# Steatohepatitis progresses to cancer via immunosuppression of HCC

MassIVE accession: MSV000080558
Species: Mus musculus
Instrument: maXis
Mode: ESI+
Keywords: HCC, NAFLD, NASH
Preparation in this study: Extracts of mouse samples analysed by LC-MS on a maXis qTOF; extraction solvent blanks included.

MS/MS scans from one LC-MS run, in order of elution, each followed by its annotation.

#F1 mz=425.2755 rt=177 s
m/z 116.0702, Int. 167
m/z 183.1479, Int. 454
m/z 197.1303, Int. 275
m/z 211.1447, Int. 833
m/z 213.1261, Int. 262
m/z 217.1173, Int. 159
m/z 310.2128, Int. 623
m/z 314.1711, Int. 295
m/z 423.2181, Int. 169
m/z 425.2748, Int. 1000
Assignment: Ion C21H37N4O5+, likely [M+H]+ of C21H36N4O5; structure open. Estimated probability 0.91.
Chance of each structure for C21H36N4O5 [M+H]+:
  CC(C)CC(N)C(=O)N1CCCC1C(=O)NC(C(=O)N1CCCC1C(=O)O)C(C)C (in silico): 0.07
  CCC(C)C(N)C(=O)N1CCCC1C(=O)NC(C(=O)N1CCCC1C(=O)O)C(C)C (in silico): 0.05
  other: 0.88
Assigned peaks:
  m/z 116.0702 C5H10NO2+
  m/z 183.1479 C10H19N2O+
  m/z 211.1447 C11H19N2O2+
  m/z 213.1261 C15H17O+
  m/z 217.1173 C9H17N2O4+
  m/z 310.2128 C16H28N3O3+ (loss of C5H9NO2)
  m/z 314.1711 C14H24N3O5+ (loss of C7H13N)
  m/z 425.2748 C21H37N4O5+ precursor

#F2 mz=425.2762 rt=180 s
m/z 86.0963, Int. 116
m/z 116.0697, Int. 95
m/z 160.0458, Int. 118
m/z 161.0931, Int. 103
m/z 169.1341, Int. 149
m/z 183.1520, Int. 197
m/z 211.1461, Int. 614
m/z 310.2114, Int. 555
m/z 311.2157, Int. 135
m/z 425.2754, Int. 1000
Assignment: Ion C21H37N4O5+, likely [M+H]+ of C21H36N4O5; structure open. Estimated probability 0.95.
Chance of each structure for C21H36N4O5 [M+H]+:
  CC(C)CC(N)C(=O)N1CCCC1C(=O)NC(C(=O)N1CCCC1C(=O)O)C(C)C (in silico): 0.07
  CCC(C)C(N)C(=O)N1CCCC1C(=O)NC(C(=O)N1CCCC1C(=O)O)C(C)C (in silico): 0.05
  other: 0.88
Assigned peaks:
  m/z 86.0963 C5H12N+
  m/z 116.0697 C5H10NO2+
  m/z 161.0931 C6H13N2O3+
  m/z 169.1341 C9H17N2O+
  m/z 310.2114 C16H28N3O3+ (loss of C5H9NO2)
  m/z 425.2754 C21H37N4O5+ precursor

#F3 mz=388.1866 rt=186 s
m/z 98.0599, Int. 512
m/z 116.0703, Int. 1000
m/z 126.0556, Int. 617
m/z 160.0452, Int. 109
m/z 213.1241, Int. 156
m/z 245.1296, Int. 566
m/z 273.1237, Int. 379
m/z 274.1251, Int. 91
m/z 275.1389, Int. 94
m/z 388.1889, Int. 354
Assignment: Ion C20H26N3O5+, likely [M+H]+ of C20H25N3O5; structure open. Estimated probability 0.93.
Chance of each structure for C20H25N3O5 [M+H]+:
  O=CN1CCCC1C(=O)NC(Cc1ccccc1)C(=O)N1CCCC1C(=O)O (in silico): 0.20
  O=C1CCN(C(=O)NC(Cc2ccccc2)C(=O)N2CCCC2C(=O)O)CC1: 0.03
  other: 0.77
Assigned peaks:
  m/z 98.0599 C5H8NO+
  m/z 116.0703 C5H10NO2+
  m/z 126.0556 C6H8NO2+
  m/z 213.1241 C10H17N2O3+ (loss of C10H9NO2)
  m/z 273.1237 C15H17N2O3+ (loss of C5H9NO2)
  m/z 275.1389 C15H19N2O3+ (loss of C5H7NO2)
  m/z 388.1889 C20H26N3O5+ precursor

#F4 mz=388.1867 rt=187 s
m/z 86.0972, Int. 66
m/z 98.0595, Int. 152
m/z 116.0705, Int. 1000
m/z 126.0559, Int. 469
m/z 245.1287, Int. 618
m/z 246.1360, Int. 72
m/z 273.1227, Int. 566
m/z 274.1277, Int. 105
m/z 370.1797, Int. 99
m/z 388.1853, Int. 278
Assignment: Ion C20H26N3O5+, likely [M+H]+ of C20H25N3O5; structure open. Estimated probability 0.96.
Chance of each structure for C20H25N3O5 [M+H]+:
  O=CN1CCCC1C(=O)NC(Cc1ccccc1)C(=O)N1CCCC1C(=O)O (in silico): 0.20
  other: 0.80
Assigned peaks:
  m/z 86.0972 C5H12N+
  m/z 98.0595 C5H8NO+
  m/z 116.0705 C5H10NO2+
  m/z 126.0559 C6H8NO2+
  m/z 245.1287 C14H17N2O2+ (loss of C6H9NO3)
  m/z 273.1227 C15H17N2O3+ (loss of C5H9NO2)
  m/z 370.1797 C20H24N3O4+ (loss of H2O)
  m/z 388.1853 C20H26N3O5+ precursor

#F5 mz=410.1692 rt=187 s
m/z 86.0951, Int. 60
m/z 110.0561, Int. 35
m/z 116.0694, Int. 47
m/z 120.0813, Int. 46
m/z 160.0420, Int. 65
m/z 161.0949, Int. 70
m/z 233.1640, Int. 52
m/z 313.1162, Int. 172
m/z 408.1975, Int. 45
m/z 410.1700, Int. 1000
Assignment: Ion C20H25N3NaO5+, likely [M+Na]+ of C20H25N3O5; structure open. This ion alone may not settle the call. Estimated probability 0.93.
Assigned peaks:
  m/z 86.0951 C5H12N+
  m/z 116.0694 C5H10NO2+
  m/z 120.0813 C8H10N+
  m/z 410.1700 C20H25N3NaO5+ precursor

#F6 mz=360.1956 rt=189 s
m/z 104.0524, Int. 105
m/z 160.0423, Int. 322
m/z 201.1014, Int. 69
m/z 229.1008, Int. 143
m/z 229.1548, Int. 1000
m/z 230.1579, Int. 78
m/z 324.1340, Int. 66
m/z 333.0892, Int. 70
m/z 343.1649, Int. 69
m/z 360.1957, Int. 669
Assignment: Ion C16H30N3O4S+, likely [M+H]+ of C16H29N3O4S; structure open. Estimated probability 0.95.
Chance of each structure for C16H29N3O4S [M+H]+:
  Met-Pro-Ile, CCC(C)C(NC(=O)C1CCCN1C(=O)C(N)CCSC)C(=O)O: 0.10
  other: 0.90
Assigned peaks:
  m/z 104.0524 C4H10NS+
  m/z 160.0423 C6H10NO2S+
  m/z 229.1008 C10H17N2O2S+ (loss of C6H13NO2)
  m/z 229.1548 C11H21N2O3+ (loss of C5H9NOS)
  m/z 343.1649 C16H27N2O4S+ (loss of NH3)
  m/z 360.1957 C16H30N3O4S+ precursor

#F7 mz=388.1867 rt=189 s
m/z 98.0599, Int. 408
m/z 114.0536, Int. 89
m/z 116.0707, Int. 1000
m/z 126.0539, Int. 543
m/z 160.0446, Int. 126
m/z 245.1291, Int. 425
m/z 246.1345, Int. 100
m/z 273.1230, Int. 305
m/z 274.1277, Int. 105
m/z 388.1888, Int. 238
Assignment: Ion C20H26N3O5+, likely [M+H]+ of C20H25N3O5; structure open. Likely class: Carboxylic acids and derivatives. Estimated probability 0.94.
Chance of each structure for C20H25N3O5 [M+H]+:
  O=CN1CCCC1C(=O)NC(Cc1ccccc1)C(=O)N1CCCC1C(=O)O (in silico): 0.20
  other: 0.80
Assigned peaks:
  m/z 98.0599 C5H8NO+
  m/z 114.0536 C5H8NO2+
  m/z 116.0707 C5H10NO2+
  m/z 126.0539 C6H8NO2+
  m/z 245.1291 C14H17N2O2+ (loss of C6H9NO3)
  m/z 273.1230 C15H17N2O3+ (loss of C5H9NO2)
  m/z 388.1888 C20H26N3O5+ precursor

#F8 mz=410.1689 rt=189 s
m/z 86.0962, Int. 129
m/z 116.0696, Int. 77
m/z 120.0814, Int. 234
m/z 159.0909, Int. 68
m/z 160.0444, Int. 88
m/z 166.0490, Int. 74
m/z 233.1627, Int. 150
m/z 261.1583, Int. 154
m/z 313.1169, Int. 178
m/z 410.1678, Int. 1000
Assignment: Ion C20H25N3NaO5+, likely [M+Na]+ of C20H25N3O5; structure open. Likely class: Carboxylic acids and derivatives. This ion alone may not settle the call. Estimated probability 0.93.
Assigned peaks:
  m/z 86.0962 C5H12N+
  m/z 116.0696 C5H10NO2+
  m/z 120.0814 C8H10N+
  m/z 159.0909 C10H11N2+
  m/z 410.1678 C20H25N3NaO5+ precursor

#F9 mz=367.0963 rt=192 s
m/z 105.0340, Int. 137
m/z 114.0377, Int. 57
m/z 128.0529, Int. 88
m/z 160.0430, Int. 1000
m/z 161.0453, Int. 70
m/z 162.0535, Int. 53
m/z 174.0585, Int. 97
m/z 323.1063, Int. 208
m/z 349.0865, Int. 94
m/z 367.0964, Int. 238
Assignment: Ion C16H19N2O6S+, likely [M+H]+ of C16H18N2O6S; structure open. Estimated probability 0.97.
Chance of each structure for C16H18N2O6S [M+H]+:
  CC1(C)SC(C(NC(=O)C(=O)c2ccccc2)C(=O)O)NC1C(=O)O (in silico): 0.15
  CC1(C)SC(C(=O)C(NC(=O)c2ccccc2)C(=O)O)NC1C(=O)O (in silico): 0.06
  other: 0.79
Assigned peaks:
  m/z 105.0340 C7H5O+
  m/z 114.0377 C5H8NS+
  m/z 128.0529 C6H10NS+
  m/z 160.0430 C6H10NO2S+
  m/z 162.0535 C9H8NO2+
  m/z 174.0585 C7H12NO2S+ (loss of C9H7NO4)
  m/z 323.1063 C15H19N2O4S+ (loss of CO2)
  m/z 349.0865 C16H17N2O5S+ (loss of H2O)
  m/z 367.0964 C16H19N2O6S+ precursor

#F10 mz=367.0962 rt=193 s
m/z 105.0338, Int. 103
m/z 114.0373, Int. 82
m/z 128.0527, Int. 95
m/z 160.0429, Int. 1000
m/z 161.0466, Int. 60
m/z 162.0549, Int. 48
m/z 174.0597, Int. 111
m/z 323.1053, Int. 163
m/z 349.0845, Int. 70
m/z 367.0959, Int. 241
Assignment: Ion C16H19N2O6S+, likely [M+H]+ of C16H18N2O6S; structure open. Estimated probability 0.97.
Chance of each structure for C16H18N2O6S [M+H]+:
  CC1(C)SC(C(NC(=O)C(=O)c2ccccc2)C(=O)O)NC1C(=O)O (in silico): 0.15
  CC1(C)SC(C(=O)C(NC(=O)c2ccccc2)C(=O)O)NC1C(=O)O (in silico): 0.06
  other: 0.79
Assigned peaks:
  m/z 105.0338 C7H5O+
  m/z 114.0373 C5H8NS+
  m/z 128.0527 C6H10NS+
  m/z 160.0429 C6H10NO2S+
  m/z 162.0549 C9H8NO2+
  m/z 174.0597 C7H12NO2S+ (loss of C9H7NO4)
  m/z 323.1053 C15H19N2O4S+ (loss of CO2)
  m/z 349.0845 C16H17N2O5S+ (loss of H2O)
  m/z 367.0959 C16H19N2O6S+ precursor

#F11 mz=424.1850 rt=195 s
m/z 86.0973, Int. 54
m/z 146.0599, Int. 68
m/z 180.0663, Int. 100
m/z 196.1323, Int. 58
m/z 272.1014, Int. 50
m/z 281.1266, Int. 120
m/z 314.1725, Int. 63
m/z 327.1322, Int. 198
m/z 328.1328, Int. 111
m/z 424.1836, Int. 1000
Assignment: Ion C21H27N3NaO5+, likely [M+Na]+ of C21H27N3O5; structure open. This ion alone may not settle the call. Estimated probability 0.92.
Assigned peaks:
  m/z 86.0973 C5H12N+
  m/z 146.0599 C9H8NO+
  m/z 180.0663 C9H10NO3+
  m/z 424.1836 C21H27N3NaO5+ precursor

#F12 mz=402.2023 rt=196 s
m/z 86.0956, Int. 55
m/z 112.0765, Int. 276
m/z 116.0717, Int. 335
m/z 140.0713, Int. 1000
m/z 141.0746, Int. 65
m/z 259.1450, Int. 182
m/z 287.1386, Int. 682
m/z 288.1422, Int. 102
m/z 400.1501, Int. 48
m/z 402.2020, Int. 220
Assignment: Ion C21H28N3O5+, likely [M+H]+ of C21H27N3O5; structure open. Estimated probability 0.97.
Chance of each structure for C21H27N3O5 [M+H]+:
  CC(=O)N1CCCC1C(=O)NC(Cc1ccccc1)C(=O)N1CCCC1C(=O)O (in silico): 0.23
  other: 0.77
Assigned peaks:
  m/z 86.0956 C5H12N+
  m/z 112.0765 C6H10NO+
  m/z 116.0717 C5H10NO2+
  m/z 140.0713 C7H10NO2+
  m/z 259.1450 C15H19N2O2+ (loss of C6H9NO3)
  m/z 287.1386 C16H19N2O3+ (loss of C5H9NO2)
  m/z 402.2020 C21H28N3O5+ precursor

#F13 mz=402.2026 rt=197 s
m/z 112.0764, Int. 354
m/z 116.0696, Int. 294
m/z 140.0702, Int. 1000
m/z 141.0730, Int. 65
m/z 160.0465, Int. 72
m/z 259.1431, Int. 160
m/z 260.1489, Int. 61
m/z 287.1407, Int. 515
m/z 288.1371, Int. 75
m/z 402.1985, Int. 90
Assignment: Ion C21H28N3O5+, likely [M+H]+ of C21H27N3O5; structure open. Estimated probability 0.95.
Chance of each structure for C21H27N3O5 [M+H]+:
  CC(=O)N1CCCC1C(=O)NC(Cc1ccccc1)C(=O)N1CCCC1C(=O)O (in silico): 0.23
  other: 0.77
Assigned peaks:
  m/z 112.0764 C6H10NO+
  m/z 116.0696 C5H10NO2+
  m/z 140.0702 C7H10NO2+
  m/z 259.1431 C15H19N2O2+ (loss of C6H9NO3)
  m/z 287.1407 C16H19N2O3+ (loss of C5H9NO2)
  m/z 402.1985 C21H28N3O5+ precursor

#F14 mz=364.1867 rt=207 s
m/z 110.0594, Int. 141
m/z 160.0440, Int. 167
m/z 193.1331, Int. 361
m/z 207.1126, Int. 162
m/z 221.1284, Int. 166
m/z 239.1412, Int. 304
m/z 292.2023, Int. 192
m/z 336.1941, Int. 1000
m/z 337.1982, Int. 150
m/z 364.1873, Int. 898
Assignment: The ion is C18H26N3O5+. Estimated probability 0.92.
Assigned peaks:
  m/z 110.0594 C6H8NO+
  m/z 193.1331 C11H17N2O+ (loss of C7H9NO4)
  m/z 207.1126 C11H15N2O2+ (loss of C7H11NO3)
  m/z 221.1284 C12H17N2O2+ (loss of C6H9NO3)
  m/z 292.2023 C16H26N3O2+ (loss of C2O3)
  m/z 336.1941 C17H26N3O4+ (loss of CO)
  m/z 364.1873 C18H26N3O5+ precursor

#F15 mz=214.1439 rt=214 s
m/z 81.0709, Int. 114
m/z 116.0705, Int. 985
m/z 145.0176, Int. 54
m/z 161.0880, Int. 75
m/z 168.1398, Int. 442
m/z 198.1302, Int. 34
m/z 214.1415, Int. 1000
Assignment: Ion C11H20NO3+, likely [M+H]+ of C11H19NO3; structure open. Estimated probability 0.98.
Chance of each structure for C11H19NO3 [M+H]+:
  1-(4-methylpentanoyl)pyrrolidine-2-carboxylic acid, CC(C)CCC(=O)N1CCCC1C(=O)O (in silico): 0.10
  1-hexanoylpyrrolidine-2-carboxylic acid, CCCCCC(=O)N1CCCC1C(=O)O: 0.04
  other: 0.86
Assigned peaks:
  m/z 81.0709 C6H9+ (loss of C5H11NO3)
  m/z 116.0705 C5H10NO2+ (loss of C6H10O)
  m/z 168.1398 C10H18NO+ (loss of CH2O2)
  m/z 214.1415 C11H20NO3+ precursor

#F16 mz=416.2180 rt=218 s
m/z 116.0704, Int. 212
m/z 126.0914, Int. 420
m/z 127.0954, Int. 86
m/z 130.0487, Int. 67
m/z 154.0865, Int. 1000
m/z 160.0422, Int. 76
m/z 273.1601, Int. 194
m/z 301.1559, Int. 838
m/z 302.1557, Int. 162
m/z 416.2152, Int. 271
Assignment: Ion C22H30N3O5+, likely [M+H]+ of C22H29N3O5; structure open. Estimated probability 0.93.
Assigned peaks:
  m/z 116.0704 C5H10NO2+
  m/z 126.0914 C7H12NO+
  m/z 130.0487 C5H8NO3+
  m/z 154.0865 C8H12NO2+
  m/z 273.1601 C16H21N2O2+ (loss of C6H9NO3)
  m/z 301.1559 C17H21N2O3+ (loss of C5H9NO2)
  m/z 302.1557 C21H20NO+ (loss of CH10N2O4)
  m/z 416.2152 C22H30N3O5+ precursor

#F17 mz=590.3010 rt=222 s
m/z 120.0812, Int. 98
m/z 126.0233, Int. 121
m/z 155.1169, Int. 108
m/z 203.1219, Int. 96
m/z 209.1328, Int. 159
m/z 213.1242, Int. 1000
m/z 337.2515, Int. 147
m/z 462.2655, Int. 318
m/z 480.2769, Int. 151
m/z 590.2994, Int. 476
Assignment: Ion C29H44N5O6S+, likely [M+H]+ of C29H43N5O6S; structure open. Estimated probability 0.95.
Chance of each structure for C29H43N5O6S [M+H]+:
  CSCCC(NC(=O)C(N)C(C)C)C(=O)NC(Cc1ccccc1)C(=O)N1CCCC1C(=O)N1CCCC1C(=O)O (in silico): 0.10
  other: 0.90
Assigned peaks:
  m/z 120.0812 C8H10N+
  m/z 126.0233 C2H8NO3S+
  m/z 155.1169 C8H15N2O+
  m/z 203.1219 C9H19N2OS+
  m/z 213.1242 C10H17N2O3+
  m/z 590.2994 C29H44N5O6S+ precursor

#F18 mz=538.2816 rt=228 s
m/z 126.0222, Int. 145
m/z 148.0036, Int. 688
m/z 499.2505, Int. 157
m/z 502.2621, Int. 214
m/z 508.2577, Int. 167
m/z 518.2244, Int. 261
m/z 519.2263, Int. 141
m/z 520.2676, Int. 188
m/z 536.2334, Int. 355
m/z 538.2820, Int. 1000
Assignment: Ion C26H45NNaO7S+, likely [M+Na]+ of C26H45NO7S; structure open. Estimated probability 0.97.
Chance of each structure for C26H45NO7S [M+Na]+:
  taurohyocholic acid, CC(CCC(=O)NCCS(=O)(=O)O)C1CCC2C3C(O)C(O)C4CC(O)CCC4(C)C3CCC12C: 0.08
  CC(CCC(=O)NCCS(=O)(=O)O)C1CCC2C3(O)CCC4CC(O)CCC4(C)C3CC(O)C12C: 0.04
  other: 0.88
Assigned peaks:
  m/z 126.0222 C2H8NO3S+
  m/z 520.2676 C26H43NNaO6S+ (loss of H2O)
  m/z 538.2820 C26H45NNaO7S+ precursor

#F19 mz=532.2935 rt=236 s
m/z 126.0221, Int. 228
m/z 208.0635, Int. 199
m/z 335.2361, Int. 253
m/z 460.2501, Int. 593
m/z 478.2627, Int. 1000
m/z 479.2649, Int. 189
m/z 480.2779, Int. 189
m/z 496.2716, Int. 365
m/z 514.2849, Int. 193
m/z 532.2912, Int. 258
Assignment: Ion C26H46NO8S+, likely [M+H]+ of C26H45NO8S; structure open. Estimated probability 0.95.
Assigned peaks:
  m/z 126.0221 C2H8NO3S+
  m/z 208.0635 C7H14NO4S+
  m/z 335.2361 C24H31O+ (loss of C2H15NO7S)
  m/z 460.2501 C26H38NO4S+ (loss of H8O4)
  m/z 478.2627 C26H40NO5S+ (loss of 3 H2O)
  m/z 496.2716 C26H42NO6S+ (loss of 2 H2O)
  m/z 514.2849 C26H44NO7S+ (loss of H2O)
  m/z 532.2912 C26H46NO8S+ precursor

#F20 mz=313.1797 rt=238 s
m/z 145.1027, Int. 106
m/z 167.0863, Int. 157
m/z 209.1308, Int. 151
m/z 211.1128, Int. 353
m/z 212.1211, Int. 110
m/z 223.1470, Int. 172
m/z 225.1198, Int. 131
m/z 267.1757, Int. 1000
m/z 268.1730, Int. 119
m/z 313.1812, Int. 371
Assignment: The ion is C20H25O3+. Estimated probability 0.92.
Assigned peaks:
  m/z 145.1027 C11H13+ (loss of C9H12O3)
  m/z 167.0863 C13H11+ (loss of C7H14O3)
  m/z 209.1308 C16H17+ (loss of C4H8O3)
  m/z 211.1128 C15H15O+ (loss of C5H10O2)
  m/z 223.1470 C17H19+ (loss of C3H6O3)
  m/z 267.1757 C19H23O+ (loss of CH2O2)
  m/z 313.1812 C20H25O3+ precursor

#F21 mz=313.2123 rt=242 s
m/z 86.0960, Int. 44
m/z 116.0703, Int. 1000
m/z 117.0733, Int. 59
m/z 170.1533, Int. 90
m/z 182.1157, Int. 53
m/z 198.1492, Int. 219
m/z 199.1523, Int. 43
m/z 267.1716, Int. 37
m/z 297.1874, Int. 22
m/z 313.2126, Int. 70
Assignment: Ion C16H29N2O4+, likely [M+H]+ of C16H28N2O4; structure open. Likely class: Carboxylic acids and derivatives. Estimated probability 1.00.
Assigned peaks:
  m/z 86.0960 C5H12N+
  m/z 116.0703 C5H10NO2+ (loss of C11H19NO2)
  m/z 170.1533 C10H20NO+ (loss of C6H9NO3)
  m/z 182.1157 C10H16NO2+ (loss of C6H13NO2)
  m/z 198.1492 C11H20NO2+ (loss of C5H9NO2)
  m/z 313.2126 C16H29N2O4+ precursor

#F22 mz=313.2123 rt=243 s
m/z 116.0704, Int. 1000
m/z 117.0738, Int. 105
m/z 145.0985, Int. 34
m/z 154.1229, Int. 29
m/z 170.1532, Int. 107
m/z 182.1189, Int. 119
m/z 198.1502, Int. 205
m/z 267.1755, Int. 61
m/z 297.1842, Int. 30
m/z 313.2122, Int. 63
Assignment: Ion C16H29N2O4+, likely [M+H]+ of C16H28N2O4; structure open. Estimated probability 0.99.
Assigned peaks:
  m/z 116.0704 C5H10NO2+ (loss of C11H19NO2)
  m/z 170.1532 C10H20NO+ (loss of C6H9NO3)
  m/z 182.1189 C10H16NO2+ (loss of C6H13NO2)
  m/z 198.1502 C11H20NO2+ (loss of C5H9NO2)
  m/z 313.2122 C16H29N2O4+ precursor

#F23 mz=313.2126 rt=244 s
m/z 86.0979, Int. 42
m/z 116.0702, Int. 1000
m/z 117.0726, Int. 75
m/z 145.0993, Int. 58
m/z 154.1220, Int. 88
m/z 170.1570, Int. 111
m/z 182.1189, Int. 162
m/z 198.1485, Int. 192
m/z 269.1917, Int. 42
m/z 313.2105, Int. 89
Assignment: Ion C16H29N2O4+, likely [M+H]+ of C16H28N2O4; structure open. Estimated probability 0.96.
Assigned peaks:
  m/z 86.0979 C5H12N+
  m/z 116.0702 C5H10NO2+ (loss of C11H19NO2)
  m/z 145.0993 C11H13+ (loss of C5H16N2O4)
  m/z 154.1220 C9H16NO+ (loss of C7H13NO3)
  m/z 182.1189 C10H16NO2+ (loss of C6H13NO2)
  m/z 198.1485 C11H20NO2+ (loss of C5H9NO2)
  m/z 313.2105 C16H29N2O4+ precursor

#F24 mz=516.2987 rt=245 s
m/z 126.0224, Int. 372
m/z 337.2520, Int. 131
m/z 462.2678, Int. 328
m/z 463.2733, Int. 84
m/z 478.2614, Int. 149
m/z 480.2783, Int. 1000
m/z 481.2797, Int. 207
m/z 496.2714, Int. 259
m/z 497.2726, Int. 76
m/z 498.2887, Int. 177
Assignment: Tentative: taurohyocholic acid (C26H45NO7S, [M+H]+), C1CC2C(C(O)C(O)C3CC(O)CCC32C)C2CCC(C(C)CCC(=O)NCCS(=O)(=O)O)C12C, or a close isomer.
Assigned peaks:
  m/z 126.0224 C2H8NO3S+
  m/z 462.2678 C26H40NO4S+ (loss of 3 H2O)
  m/z 480.2783 C26H42NO5S+ (loss of 2 H2O)
  m/z 498.2887 C26H44NO6S+ (loss of H2O)

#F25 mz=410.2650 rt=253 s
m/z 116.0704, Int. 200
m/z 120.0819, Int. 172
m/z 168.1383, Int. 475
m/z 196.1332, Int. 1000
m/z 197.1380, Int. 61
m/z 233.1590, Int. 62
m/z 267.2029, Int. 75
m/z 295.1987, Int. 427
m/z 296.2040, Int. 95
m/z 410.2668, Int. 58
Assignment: Ion C21H36N3O5+, likely [M+H]+ of C21H35N3O5; structure open. Estimated probability 0.93.
Assigned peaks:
  m/z 116.0704 C5H10NO2+
  m/z 120.0819 C8H10N+
  m/z 168.1383 C10H18NO+
  m/z 196.1332 C11H18NO2+
  m/z 295.1987 C16H27N2O3+ (loss of C5H9NO2)
  m/z 410.2668 C21H36N3O5+ precursor

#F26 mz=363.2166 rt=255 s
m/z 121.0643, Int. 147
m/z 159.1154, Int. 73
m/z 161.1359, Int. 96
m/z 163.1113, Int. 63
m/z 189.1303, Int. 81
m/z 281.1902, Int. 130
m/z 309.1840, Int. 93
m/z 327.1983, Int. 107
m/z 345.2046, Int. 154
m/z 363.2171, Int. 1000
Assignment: Ion formula probably C21H31O5+. Estimated probability 0.55.
Chance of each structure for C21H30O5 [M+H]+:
  CC12CCC(=O)C=C1CCC1C2C(O)CC2(C=O)C(C(O)CO)CCC12: 0.06
  CC12CCC(=O)C=C1CCC1C2C(O)CC2(C)C(C(O)C(=O)O)CCC12: 0.05
  Hydrocortisone, CC12CCC(=O)C=C1CCC1C2C(O)CC2(C)C1CCC2(O)C(=O)CO: 0.04
  CC1CC2C3CCC4=CC(=O)CCC4(C)C3C(O)CC2(C)C1(O)C(=O)O: 0.03
  other: 0.82
Assigned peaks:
  m/z 121.0643 C8H9O+
  m/z 159.1154 C12H15+
  m/z 163.1113 C11H15O+
  m/z 281.1902 C20H25O+ (loss of CH6O4)
  m/z 309.1840 C21H25O2+ (loss of 3 H2O)
  m/z 327.1983 C21H27O3+ (loss of 2 H2O)
  m/z 345.2046 C21H29O4+ (loss of H2O)
  m/z 363.2171 C21H31O5+ precursor

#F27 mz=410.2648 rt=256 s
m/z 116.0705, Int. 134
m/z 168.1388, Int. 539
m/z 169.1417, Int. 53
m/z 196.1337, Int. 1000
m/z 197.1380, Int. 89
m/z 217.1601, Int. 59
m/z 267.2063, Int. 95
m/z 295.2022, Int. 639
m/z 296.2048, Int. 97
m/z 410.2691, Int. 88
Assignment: Ion C21H36N3O5+, likely [M+H]+ of C21H35N3O5; structure open. Likely class: Carboxylic acids and derivatives. Estimated probability 0.98.
Assigned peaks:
  m/z 116.0705 C5H10NO2+
  m/z 168.1388 C10H18NO+
  m/z 196.1337 C11H18NO2+
  m/z 217.1601 C15H21O+ (loss of C6H15N3O4)
  m/z 267.2063 C15H27N2O2+ (loss of C6H9NO3)
  m/z 295.2022 C16H27N2O3+ (loss of C5H9NO2)
  m/z 410.2691 C21H36N3O5+ precursor

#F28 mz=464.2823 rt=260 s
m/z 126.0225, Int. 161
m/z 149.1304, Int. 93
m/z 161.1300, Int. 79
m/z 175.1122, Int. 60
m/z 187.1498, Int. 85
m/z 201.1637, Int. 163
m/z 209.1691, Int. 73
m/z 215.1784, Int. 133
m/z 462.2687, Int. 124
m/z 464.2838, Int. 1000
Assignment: The ion is C26H42NO4S+. Estimated probability 0.95.
Assigned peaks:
  m/z 126.0225 C2H8NO3S+
  m/z 175.1122 C12H15O+
  m/z 201.1637 C15H21+
  m/z 215.1784 C16H23+
  m/z 464.2838 C26H42NO4S+ precursor

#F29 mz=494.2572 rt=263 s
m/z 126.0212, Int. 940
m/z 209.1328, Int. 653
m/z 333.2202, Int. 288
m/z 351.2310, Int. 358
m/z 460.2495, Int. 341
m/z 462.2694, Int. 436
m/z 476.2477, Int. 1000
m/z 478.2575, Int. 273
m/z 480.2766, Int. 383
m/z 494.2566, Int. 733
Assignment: Ion formula probably C26H40NO6S+. Estimated probability 0.82.
Assigned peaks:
  m/z 126.0212 C2H8NO3S+
  m/z 209.1328 C16H17+
  m/z 333.2202 C24H29O+ (loss of C2H11NO5S)
  m/z 476.2477 C26H38NO5S+ (loss of H2O)
  m/z 494.2566 C26H40NO6S+ precursor

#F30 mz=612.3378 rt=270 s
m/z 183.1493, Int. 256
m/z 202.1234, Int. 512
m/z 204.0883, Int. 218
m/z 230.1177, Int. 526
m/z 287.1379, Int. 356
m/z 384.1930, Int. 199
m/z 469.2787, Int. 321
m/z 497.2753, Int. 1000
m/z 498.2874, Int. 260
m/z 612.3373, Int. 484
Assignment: Ion C32H46N5O7+, likely [M+H]+ of C32H45N5O7; structure open. Estimated probability 0.91.
Assigned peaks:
  m/z 183.1493 C10H19N2O+
  m/z 202.1234 C13H16NO+
  m/z 230.1177 C14H16NO2+
  m/z 287.1379 C16H19N2O3+
  m/z 384.1930 C21H26N3O4+
  m/z 469.2787 C26H37N4O4+ (loss of C6H9NO3)
  m/z 497.2753 C27H37N4O5+ (loss of C5H9NO2)
  m/z 612.3373 C32H46N5O7+ precursor

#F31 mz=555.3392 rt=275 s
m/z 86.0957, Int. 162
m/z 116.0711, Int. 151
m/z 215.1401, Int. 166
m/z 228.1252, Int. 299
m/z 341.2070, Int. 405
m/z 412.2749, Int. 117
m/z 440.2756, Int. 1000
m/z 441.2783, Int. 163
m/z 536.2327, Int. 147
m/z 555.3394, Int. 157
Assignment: Ion C27H47N4O8+, likely [M+H]+ of C27H46N4O8; structure open. Estimated probability 0.92.
Assigned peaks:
  m/z 86.0957 C5H12N+
  m/z 116.0711 C5H10NO2+
  m/z 215.1401 C10H19N2O3+
  m/z 341.2070 C17H29N2O5+
  m/z 440.2756 C22H38N3O6+ (loss of C5H9NO2)
  m/z 555.3394 C27H47N4O8+ precursor

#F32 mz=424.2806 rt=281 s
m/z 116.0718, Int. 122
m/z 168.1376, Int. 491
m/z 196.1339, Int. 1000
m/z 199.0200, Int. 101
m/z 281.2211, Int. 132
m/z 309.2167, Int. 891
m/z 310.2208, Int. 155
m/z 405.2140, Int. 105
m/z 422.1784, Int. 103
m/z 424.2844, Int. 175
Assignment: Ion C22H38N3O5+, likely [M+H]+ of C22H37N3O5; structure open. Estimated probability 0.90.
Assigned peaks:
  m/z 116.0718 C5H10NO2+
  m/z 168.1376 C10H18NO+
  m/z 196.1339 C11H18NO2+
  m/z 281.2211 C16H29N2O2+ (loss of C6H9NO3)
  m/z 309.2167 C17H29N2O3+ (loss of C5H9NO2)
  m/z 424.2844 C22H38N3O5+ precursor

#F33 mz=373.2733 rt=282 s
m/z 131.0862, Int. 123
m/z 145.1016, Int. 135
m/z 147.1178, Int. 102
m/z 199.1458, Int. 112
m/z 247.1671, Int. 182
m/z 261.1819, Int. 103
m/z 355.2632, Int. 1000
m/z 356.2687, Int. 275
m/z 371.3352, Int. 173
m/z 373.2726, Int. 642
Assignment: Ion formula probably C24H37O3+. Likely class: Steroids and steroid derivatives. Estimated probability 0.84.
Assigned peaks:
  m/z 131.0862 C10H11+
  m/z 145.1016 C11H13+
  m/z 147.1178 C11H15+
  m/z 199.1458 C15H19+ (loss of C9H18O3)
  m/z 247.1671 C16H23O2+ (loss of C8H14O)
  m/z 261.1819 C17H25O2+ (loss of C7H12O)
  m/z 355.2632 C24H35O2+ (loss of H2O)
  m/z 373.2726 C24H37O3+ precursor

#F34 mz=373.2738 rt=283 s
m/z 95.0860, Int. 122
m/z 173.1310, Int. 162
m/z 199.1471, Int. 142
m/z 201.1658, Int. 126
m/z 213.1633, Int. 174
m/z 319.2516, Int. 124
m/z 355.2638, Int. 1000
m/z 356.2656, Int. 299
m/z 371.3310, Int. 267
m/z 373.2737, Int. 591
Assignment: The ion is C24H37O3+. Likely class: Steroids and steroid derivatives. Estimated probability 0.96.
Assigned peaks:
  m/z 95.0860 C7H11+
  m/z 173.1310 C13H17+
  m/z 199.1471 C15H19+ (loss of C9H18O3)
  m/z 213.1633 C16H21+ (loss of C8H16O3)
  m/z 355.2638 C24H35O2+ (loss of H2O)
  m/z 373.2737 C24H37O3+ precursor

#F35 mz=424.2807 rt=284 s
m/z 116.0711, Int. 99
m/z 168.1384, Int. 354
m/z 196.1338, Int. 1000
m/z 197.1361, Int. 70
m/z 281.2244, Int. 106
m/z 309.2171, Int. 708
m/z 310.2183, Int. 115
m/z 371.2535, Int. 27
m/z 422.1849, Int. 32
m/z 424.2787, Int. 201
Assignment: Ion C22H38N3O5+, likely [M+H]+ of C22H37N3O5; structure open. Estimated probability 0.95.
Assigned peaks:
  m/z 116.0711 C5H10NO2+
  m/z 168.1384 C10H18NO+
  m/z 196.1338 C11H18NO2+
  m/z 309.2171 C17H29N2O3+ (loss of C5H9NO2)
  m/z 424.2787 C22H38N3O5+ precursor

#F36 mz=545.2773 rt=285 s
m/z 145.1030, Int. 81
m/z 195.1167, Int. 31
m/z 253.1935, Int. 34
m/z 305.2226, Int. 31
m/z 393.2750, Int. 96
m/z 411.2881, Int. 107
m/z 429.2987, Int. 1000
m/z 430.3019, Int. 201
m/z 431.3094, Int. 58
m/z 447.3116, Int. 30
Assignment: The ion is C27H45O9S+. Estimated probability 0.90.
Assigned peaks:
  m/z 145.1030 C8H17S+
  m/z 411.2881 C24H43O3S+ (loss of C3H2O6)
  m/z 429.2987 C24H45O4S+ (loss of C3O5)

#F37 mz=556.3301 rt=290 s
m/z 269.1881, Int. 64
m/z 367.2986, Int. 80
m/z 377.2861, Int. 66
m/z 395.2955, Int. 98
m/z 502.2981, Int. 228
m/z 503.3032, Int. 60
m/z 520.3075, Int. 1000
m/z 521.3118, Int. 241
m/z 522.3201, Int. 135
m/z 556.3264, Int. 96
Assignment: The ion is C29H50NO7S+. Estimated probability 0.99.
Assigned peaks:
  m/z 269.1881 C19H25O+
  m/z 502.2981 C29H44NO4S+ (loss of 3 H2O)
  m/z 520.3075 C29H46NO5S+ (loss of 2 H2O)
  m/z 556.3264 C29H50NO7S+ precursor

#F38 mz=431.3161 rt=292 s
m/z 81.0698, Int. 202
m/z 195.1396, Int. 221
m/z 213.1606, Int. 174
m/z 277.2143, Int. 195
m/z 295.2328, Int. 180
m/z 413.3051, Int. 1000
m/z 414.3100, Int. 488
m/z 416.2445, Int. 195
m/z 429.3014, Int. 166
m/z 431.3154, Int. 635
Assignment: The ion is C27H43O4+. Estimated probability 0.95.
Assigned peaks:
  m/z 81.0698 C6H9+
  m/z 195.1396 C12H19O2+
  m/z 277.2143 C18H29O2+ (loss of C9H14O2)
  m/z 413.3051 C27H41O3+ (loss of H2O)
  m/z 431.3154 C27H43O4+ precursor
